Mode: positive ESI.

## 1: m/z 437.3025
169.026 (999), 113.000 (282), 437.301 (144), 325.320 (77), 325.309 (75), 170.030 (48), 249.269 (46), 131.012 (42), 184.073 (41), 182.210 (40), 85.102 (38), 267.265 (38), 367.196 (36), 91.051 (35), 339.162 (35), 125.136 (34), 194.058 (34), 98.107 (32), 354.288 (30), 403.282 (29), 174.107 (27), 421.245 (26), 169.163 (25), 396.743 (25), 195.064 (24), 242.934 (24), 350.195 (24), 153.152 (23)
Unknown. RT = 11.3 min

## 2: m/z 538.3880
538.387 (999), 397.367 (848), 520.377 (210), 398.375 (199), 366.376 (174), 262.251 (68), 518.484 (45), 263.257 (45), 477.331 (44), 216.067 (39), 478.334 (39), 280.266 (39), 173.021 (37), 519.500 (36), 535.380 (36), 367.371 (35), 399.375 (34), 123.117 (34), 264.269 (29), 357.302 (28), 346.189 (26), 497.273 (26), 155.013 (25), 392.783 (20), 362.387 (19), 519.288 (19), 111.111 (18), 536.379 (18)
Lipid: LPE 22:0 (C27H56NO7P, [M+H]+). RT = 10.6 min.
Peak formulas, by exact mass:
173.021 = C3H10O6P+
280.266 = C18H34NO+
366.376 = C24H48NO+
397.367 = C25H49O3+
478.334 = C24H49NO6P+ (C3H8O lost)
520.377 = C27H55NO6P+ (H2O lost)
538.387 = precursor

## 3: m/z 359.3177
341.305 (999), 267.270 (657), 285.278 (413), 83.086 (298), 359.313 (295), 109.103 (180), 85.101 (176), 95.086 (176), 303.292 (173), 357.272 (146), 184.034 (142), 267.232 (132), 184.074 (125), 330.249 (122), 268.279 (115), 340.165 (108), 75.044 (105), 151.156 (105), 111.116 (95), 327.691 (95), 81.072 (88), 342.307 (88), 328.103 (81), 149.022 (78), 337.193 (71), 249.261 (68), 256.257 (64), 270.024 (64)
C21H43O4+; most likely C21H42O4 as [M+H]+. No structure assigned. RT = 10.9 min.
Peak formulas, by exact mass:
75.044 = C3H7O2+
83.086 = C6H11+
85.101 = C6H13+
95.086 = C7H11+
109.103 = C8H13+
267.270 = C18H35O+ (C3H8O3 lost)
285.278 = C18H37O2+ (C3H6O2 lost)
303.292 = C18H39O3+ (C3H4O lost)
341.305 = C21H41O3+ (H2O lost)
359.313 = precursor

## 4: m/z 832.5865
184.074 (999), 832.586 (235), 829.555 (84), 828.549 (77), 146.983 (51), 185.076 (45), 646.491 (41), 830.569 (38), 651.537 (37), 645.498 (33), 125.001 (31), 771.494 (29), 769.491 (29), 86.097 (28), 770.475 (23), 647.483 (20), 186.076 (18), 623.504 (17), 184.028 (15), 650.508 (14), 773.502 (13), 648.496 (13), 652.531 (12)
C48H83NO8P+; most likely C48H82NO8P as [M+H]+. No structure assigned. Class: Glycerophospholipids. RT = 11.9 min.
Peak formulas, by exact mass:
184.074 = C5H15NO4P+
832.586 = precursor

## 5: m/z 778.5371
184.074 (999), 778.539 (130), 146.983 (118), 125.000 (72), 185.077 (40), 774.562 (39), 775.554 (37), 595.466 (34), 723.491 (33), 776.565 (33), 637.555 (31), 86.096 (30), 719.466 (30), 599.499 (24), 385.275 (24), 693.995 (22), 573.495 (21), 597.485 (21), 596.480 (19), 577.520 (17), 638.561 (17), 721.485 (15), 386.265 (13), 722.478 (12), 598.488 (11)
[M+H]+ of PC 36:6, C44H76NO8P. RT = 11.5 min.
Peak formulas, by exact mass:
125.000 = C2H6O4P+
184.074 = C5H15NO4P+
778.539 = precursor

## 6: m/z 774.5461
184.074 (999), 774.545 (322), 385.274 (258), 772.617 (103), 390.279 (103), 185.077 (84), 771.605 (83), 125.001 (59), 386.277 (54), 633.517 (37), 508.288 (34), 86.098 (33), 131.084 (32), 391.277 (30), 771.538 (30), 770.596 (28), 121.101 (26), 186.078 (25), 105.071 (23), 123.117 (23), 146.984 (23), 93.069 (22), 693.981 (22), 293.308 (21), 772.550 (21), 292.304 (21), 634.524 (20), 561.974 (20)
The ion is C45H77NO7P+. Class: Glycerophospholipids. RT = 11.1 min.
Peak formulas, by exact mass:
125.001 = C2H6O4P+
184.074 = C5H15NO4P+
774.545 = precursor

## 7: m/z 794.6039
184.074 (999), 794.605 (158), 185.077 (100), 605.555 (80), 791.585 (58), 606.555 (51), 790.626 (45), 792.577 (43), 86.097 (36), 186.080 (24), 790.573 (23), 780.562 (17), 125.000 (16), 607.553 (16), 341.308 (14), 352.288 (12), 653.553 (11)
[M+H]+ of PC O-38:5, C46H84NO7P (rule-based lipid annotation). RT = 12.0 min.
Peak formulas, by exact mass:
184.074 = C5H15NO4P+
794.605 = precursor

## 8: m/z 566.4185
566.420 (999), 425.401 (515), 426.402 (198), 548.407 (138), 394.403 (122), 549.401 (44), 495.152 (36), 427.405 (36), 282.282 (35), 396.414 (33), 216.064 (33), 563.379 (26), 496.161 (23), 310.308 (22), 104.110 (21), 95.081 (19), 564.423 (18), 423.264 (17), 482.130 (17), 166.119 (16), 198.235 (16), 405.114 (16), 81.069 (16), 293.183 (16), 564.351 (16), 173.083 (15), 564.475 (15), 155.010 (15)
Fragments are those of a lysophosphatidylethanolamine. Mass fits LPE 24:0, C29H60NO7P, as [M+H]+. RT = 11.5 min.
Peak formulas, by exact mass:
216.064 = C5H15NO6P+
282.282 = C18H36NO+
394.403 = C26H52NO+
425.401 = C27H53O3+
548.407 = C29H59NO6P+ (H2O lost)
566.420 = precursor

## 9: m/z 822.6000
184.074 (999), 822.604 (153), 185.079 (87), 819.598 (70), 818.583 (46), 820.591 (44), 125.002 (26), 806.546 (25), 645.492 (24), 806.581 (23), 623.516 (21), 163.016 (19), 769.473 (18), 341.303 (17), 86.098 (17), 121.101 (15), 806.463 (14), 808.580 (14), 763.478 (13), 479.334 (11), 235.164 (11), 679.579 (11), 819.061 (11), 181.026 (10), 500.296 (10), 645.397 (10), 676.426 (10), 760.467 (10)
The ion is C47H85NO8P+. Class: Glycerophospholipids. RT = 11.9 min.
Peak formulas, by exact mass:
184.074 = C5H15NO4P+
822.604 = precursor

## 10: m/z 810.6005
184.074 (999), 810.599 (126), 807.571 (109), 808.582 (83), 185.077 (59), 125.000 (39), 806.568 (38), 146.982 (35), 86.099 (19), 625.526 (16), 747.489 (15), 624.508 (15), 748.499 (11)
C46H85NO8P+; most likely C46H84NO8P as [M+H]+. No structure assigned. Class: Glycerophospholipids. RT = 11.3 min.
Peak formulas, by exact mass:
184.074 = C5H15NO4P+
810.599 = precursor

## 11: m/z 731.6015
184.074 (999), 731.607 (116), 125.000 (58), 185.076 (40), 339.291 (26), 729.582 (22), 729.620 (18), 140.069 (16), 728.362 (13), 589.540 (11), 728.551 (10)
The ion is C41H84N2O6P+. Class: Sphingolipids. RT = 11.0 min.
Peak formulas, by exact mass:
125.000 = C2H6O4P+
184.074 = C5H15NO4P+
731.607 = precursor

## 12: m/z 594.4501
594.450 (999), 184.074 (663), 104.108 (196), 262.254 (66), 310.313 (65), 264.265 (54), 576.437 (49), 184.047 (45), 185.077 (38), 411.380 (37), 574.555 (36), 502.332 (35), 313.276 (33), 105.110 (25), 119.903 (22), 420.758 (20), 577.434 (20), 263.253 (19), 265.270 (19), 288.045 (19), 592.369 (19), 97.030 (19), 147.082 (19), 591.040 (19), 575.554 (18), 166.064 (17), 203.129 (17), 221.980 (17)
Level 3: LPC 23:0 | C31H64NO7P | [M+H]+. RT = 11.4 min.
Peak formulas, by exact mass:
104.108 = C5H14NO+
184.074 = C5H15NO4P+
262.254 = C18H32N+
310.313 = C20H40NO+
313.276 = C19H37O3+
576.437 = C31H63NO6P+ (H2O lost)
594.450 = precursor

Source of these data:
Sample origin: Mus musculus
Mass spectrometer: maXis
Treatment: poly I:C, no Streptococcus
Material: colon
Data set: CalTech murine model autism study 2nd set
